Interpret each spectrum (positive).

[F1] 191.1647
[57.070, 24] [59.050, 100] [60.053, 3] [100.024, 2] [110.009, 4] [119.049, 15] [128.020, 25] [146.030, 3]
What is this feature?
C10H23O3+; most likely C10H22O3 as [M+H]+. No structure assigned. Likely class: Organooxygen compounds. RT 3.6 min.
Ranked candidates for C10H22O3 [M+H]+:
  1-(1-butoxypropan-2-yloxy)propan-2-ol, CCCCOCC(C)OCC(C)O 27%
  2-(2-butoxypropoxy)propan-1-ol, CCCCOC(C)COC(C)CO 5%
  3-(3-butoxypropoxy)propan-1-ol, CCCCOCCCOCCCO (in silico) 3%
  1-(2-butoxypropoxy)propan-2-ol, CCCCOC(C)COCC(C)O 3%
  something else 62%

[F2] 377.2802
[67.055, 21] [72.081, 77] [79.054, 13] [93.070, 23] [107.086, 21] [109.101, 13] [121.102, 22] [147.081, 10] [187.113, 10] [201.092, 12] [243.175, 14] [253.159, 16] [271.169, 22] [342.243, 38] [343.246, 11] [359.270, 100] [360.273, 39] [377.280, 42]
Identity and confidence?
C22H37N2O3+; most likely C22H36N2O3 as [M+H]+. No structure assigned. RT 3.7 min.

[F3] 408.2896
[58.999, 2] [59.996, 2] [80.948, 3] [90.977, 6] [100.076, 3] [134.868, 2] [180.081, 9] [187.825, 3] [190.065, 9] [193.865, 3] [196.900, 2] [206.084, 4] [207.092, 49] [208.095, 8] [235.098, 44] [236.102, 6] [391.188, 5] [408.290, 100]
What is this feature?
Unassigned. RT 3.7 min.

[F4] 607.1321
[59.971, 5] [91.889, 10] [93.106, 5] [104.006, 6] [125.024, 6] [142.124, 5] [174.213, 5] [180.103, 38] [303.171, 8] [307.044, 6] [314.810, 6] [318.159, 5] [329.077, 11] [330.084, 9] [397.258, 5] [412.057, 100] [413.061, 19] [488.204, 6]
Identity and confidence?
Not annotated. RT 3.7 min.

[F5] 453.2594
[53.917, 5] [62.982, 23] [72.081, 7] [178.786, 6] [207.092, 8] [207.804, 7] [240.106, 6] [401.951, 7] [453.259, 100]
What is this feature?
Not annotated. RT 3.8 min.

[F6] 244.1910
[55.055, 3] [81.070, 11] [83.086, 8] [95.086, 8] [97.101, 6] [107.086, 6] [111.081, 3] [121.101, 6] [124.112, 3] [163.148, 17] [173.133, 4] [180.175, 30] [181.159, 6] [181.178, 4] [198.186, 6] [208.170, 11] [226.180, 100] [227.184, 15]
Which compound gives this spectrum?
C13H26NO3+; most likely C13H25NO3 as [M+H]+. No structure assigned. Likely class: Fatty Acyls. RT 3.8 min.
Ranked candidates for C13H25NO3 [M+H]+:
  13-amino-13-oxotridecanoic acid, NC(=O)CCCCCCCCCCCC(=O)O (in silico) 21%
  something else 79%

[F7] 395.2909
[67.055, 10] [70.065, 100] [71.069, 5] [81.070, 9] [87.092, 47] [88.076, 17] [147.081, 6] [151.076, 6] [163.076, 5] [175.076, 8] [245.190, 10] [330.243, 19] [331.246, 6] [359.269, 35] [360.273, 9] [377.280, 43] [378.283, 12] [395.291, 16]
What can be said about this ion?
C22H39N2O4+; most likely C22H38N2O4 as [M+H]+. No structure assigned. RT 3.8 min.

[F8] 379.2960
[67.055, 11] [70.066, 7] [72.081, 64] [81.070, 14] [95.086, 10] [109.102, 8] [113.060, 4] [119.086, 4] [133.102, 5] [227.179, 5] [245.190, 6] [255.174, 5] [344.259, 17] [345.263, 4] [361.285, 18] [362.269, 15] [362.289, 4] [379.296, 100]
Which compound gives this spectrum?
C22H39N2O3+; most likely C22H38N2O3 as [M+H]+. No structure assigned. RT 3.8 min.

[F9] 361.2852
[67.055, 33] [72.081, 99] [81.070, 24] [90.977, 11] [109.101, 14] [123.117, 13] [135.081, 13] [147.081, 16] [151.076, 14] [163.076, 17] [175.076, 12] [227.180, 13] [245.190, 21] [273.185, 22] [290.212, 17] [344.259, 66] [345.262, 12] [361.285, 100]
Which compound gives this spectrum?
C22H37N2O2+; most likely C22H36N2O2 as [M+H]+. No structure assigned. RT 3.9 min.

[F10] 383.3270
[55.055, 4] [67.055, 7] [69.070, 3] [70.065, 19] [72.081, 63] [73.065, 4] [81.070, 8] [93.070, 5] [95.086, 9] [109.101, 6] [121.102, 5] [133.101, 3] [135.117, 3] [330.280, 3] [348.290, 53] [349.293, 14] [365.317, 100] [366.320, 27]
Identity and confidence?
C22H43N2O3+; most likely C22H42N2O3 as [M+H]+. No structure assigned. RT 3.9 min.

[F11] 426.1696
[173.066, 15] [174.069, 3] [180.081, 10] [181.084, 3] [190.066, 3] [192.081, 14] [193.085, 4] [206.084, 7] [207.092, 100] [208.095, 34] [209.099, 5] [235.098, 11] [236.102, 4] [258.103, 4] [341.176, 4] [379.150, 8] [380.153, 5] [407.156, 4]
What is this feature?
No annotation. RT 3.9 min.

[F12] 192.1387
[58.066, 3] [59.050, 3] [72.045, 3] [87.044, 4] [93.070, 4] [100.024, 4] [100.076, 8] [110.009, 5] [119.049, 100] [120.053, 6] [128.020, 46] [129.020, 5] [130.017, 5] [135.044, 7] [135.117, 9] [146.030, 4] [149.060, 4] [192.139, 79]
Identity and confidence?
The ion is C12H18NO+. Likely class: Benzene and substituted derivatives. RT 4.0 min.

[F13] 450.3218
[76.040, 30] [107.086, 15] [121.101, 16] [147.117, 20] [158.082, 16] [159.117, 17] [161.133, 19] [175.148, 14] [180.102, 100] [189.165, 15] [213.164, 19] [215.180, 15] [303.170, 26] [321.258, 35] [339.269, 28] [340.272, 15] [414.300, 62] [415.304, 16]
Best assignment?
Glycoursodeoxycholic acid, CC(CCC(=O)NCC(=O)O)C1CCC2C3C(O)CC4CC(O)CCC4(C)C3CCC12C or a close isomer (C26H43NO5, [M+H]+). RT 4.0 min.
Ranked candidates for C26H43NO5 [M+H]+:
  glycodeoxycholic acid, CC(CCC(=O)NCC(=O)O)C1CCC2C3CCC4CC(O)CCC4(C)C3CC(O)C12C 28%
  Glycoursodeoxycholic acid, CC(CCC(=O)NCC(=O)O)C1CCC2C3C(O)CC4CC(O)CCC4(C)C3CCC12C 10%
  Glycohyodeoxycholic acid, CC(CCC(=O)NCC(=O)O)C1CCC2C3CC(O)C4CC(O)CCC4(C)C3CCC12C 5%
  something else 57%

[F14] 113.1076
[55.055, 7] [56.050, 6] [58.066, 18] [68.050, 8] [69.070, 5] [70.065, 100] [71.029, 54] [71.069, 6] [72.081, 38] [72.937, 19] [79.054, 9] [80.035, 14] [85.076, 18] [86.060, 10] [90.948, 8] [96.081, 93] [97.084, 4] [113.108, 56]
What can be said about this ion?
The ion is C6H13N2+. RT 4.0 min.

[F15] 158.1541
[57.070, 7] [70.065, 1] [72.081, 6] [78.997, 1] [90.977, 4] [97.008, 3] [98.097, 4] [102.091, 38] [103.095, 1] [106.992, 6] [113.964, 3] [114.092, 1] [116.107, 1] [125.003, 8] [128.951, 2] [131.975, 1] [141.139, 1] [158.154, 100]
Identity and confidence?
The ion is C9H20NO+. RT 4.1 min.

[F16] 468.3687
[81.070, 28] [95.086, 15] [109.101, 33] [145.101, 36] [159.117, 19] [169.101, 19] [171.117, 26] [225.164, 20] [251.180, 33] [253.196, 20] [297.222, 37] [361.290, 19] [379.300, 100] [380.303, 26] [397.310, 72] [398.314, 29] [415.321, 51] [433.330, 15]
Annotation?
C27H50NO5+; most likely C27H46O5 as [M+NH4]+. No structure assigned. Likely class: Steroids and steroid derivatives. RT 4.1 min.

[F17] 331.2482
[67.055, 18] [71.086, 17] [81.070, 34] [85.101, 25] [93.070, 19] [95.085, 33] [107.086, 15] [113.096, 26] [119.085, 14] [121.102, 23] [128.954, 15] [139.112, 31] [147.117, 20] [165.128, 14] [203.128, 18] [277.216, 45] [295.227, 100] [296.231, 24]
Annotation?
Level 3: related to FA 18:1;O2, with +O (+15.9949 Da). That gives C18H34O5 ([M+H]+). Treat the relationship as a lead only. RT 4.1 min.

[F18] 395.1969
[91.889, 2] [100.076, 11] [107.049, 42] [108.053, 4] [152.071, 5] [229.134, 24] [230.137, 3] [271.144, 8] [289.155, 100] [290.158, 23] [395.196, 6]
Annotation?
C23H27N2O4+; most likely C23H26N2O4 as [M+H]+. No structure assigned. RT 4.1 min.

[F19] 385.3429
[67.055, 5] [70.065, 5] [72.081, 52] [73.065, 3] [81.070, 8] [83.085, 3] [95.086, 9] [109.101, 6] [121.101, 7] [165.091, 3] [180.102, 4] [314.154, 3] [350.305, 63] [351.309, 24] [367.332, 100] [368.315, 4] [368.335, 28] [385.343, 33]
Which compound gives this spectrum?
C22H45N2O3+; most likely C22H44N2O3 as [M+H]+. No structure assigned. RT 4.1 min.

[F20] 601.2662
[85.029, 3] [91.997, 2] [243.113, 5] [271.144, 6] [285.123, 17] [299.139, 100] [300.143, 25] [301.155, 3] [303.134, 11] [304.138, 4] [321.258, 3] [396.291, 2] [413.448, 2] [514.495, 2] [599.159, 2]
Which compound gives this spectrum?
The ion is C33H37N4O7+. Likely class: Tetrapyrroles and derivatives. RT 4.2 min.

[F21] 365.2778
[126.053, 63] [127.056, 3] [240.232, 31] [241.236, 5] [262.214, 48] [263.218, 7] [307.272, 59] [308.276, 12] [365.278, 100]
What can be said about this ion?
Lauramidopropyl betaine, CCCCCCCCCCCC(=O)NCCC[N+](C)(C)CC(=O)[O-] or a close isomer (C19H38N2O3, [M+Na]+). Likely class: Carboxylic acids and derivatives. RT 4.2 min.
Ranked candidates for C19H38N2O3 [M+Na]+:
  Lauramidopropyl betaine, CCCCCCCCCCCC(=O)NCCC[N+](C)(C)CC(=O)[O-] 93%
  something else 7%

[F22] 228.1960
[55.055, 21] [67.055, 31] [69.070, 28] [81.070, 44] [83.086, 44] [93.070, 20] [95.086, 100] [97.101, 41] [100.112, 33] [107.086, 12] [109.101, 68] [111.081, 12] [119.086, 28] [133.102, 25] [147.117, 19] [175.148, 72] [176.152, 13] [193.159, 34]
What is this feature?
The ion is C13H26NO2+. Likely class: Fatty Acyls. RT 4.2 min.

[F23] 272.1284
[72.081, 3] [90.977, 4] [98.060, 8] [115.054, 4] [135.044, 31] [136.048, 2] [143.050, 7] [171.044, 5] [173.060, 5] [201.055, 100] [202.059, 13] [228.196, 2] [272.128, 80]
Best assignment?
C16H17NO3, [M+H]+: Piperyline or an isomer (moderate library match). O=C(C=CC=Cc1ccc2c(c1)OCO2)N1CCCC1. Class: Organoheterocyclic compounds / Benzodioxoles. RT 4.2 min.

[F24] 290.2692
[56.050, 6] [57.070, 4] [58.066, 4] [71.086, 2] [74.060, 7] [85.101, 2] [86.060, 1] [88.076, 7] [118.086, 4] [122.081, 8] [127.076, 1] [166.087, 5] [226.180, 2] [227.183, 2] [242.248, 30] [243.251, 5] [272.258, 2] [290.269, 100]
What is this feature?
The ion is C16H36NO3+. RT 4.3 min.

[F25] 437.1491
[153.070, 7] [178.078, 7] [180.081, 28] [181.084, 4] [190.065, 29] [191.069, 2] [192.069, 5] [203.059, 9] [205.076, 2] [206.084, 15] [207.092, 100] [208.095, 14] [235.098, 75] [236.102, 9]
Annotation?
[M+H]+, C22H21ClN6O2, CCCCc1nc(Cl)c(C(=O)O)n1Cc1ccc(-c2ccccc2-c2nn[nH]n2)cc1, Losartan carboxylic acid [level 2] No standard was run, so an isomer is possible. Class: Benzenoids / Benzene and substituted derivatives. RT 4.3 min.

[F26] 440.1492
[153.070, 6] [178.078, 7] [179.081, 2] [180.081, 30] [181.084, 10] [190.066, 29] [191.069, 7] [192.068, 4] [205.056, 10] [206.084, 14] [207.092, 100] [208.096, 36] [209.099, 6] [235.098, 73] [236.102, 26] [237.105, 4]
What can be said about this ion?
Unassigned. RT 4.3 min.

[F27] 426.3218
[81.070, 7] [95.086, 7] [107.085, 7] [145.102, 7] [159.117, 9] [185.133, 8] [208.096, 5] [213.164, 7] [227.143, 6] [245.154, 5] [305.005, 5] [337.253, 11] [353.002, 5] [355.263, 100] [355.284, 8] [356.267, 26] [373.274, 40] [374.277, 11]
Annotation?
C24H40O5, [M+NH4]+: cholic acid or an isomer (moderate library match). C1(O)CC2CC(O)CCC2(C)C2CC(O)C3(C)C(C(C)CCC(=O)O)CCC3C12. Belongs to Lipids and lipid-like molecules > Steroids and steroid derivatives. RT 4.3 min.

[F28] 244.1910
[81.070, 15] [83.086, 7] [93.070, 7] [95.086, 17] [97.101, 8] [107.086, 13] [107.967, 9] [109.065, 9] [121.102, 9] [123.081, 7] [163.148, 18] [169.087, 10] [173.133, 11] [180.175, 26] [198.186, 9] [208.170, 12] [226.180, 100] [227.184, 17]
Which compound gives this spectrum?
C13H26NO3+; most likely C13H25NO3 as [M+H]+. No structure assigned. Likely class: Fatty Acyls. RT 4.3 min.
Ranked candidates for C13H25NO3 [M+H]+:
  13-amino-13-oxotridecanoic acid, NC(=O)CCCCCCCCCCCC(=O)O (in silico) 21%
  something else 79%

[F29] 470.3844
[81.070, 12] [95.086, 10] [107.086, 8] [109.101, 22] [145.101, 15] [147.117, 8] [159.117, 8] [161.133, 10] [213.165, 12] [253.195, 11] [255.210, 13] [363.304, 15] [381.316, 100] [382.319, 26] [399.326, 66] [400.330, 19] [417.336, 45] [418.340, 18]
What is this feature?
C27H52NO5+; most likely C27H48O5 as [M+NH4]+. No structure assigned. Likely class: Steroids and steroid derivatives. RT 4.3 min.
Ranked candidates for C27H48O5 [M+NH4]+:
  5beta-Bufol, CC(CCCC(C)(O)CO)C1CCC2C3C(O)CC4CC(O)CCC4(C)C3CC(O)C12C 14%
  5b-Cholestane-3a,7a,12a,24,25-pentol, CC(CCC(O)C(C)(C)O)C1CCC2C3C(O)CC4CC(O)CCC4(C)C3CC(O)C12C 8%
  5b-Cholestane-3a,7a,12a,23R,25-pentol, CC(CC(O)CC(C)(C)O)C1CCC2C3C(O)CC4CC(O)CCC4(C)C3CC(O)C12C 5%
  5beta-cholestane-3alpha,7alpha,12alpha,24,26-pentol, CC(CO)C(O)CCC(C)C1CCC2C3C(O)CC4CC(O)CCC4(C)C3CC(O)C12C 4%
  something else 69%

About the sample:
Organism or sample type: Homo sapiens
Mass spectrometer: Q Exactive
Preparation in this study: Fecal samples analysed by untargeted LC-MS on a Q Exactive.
Material: feces
Clinical group: inflammatory bowel disease
Project: IBD Stool Samples Metabolomics
Tags: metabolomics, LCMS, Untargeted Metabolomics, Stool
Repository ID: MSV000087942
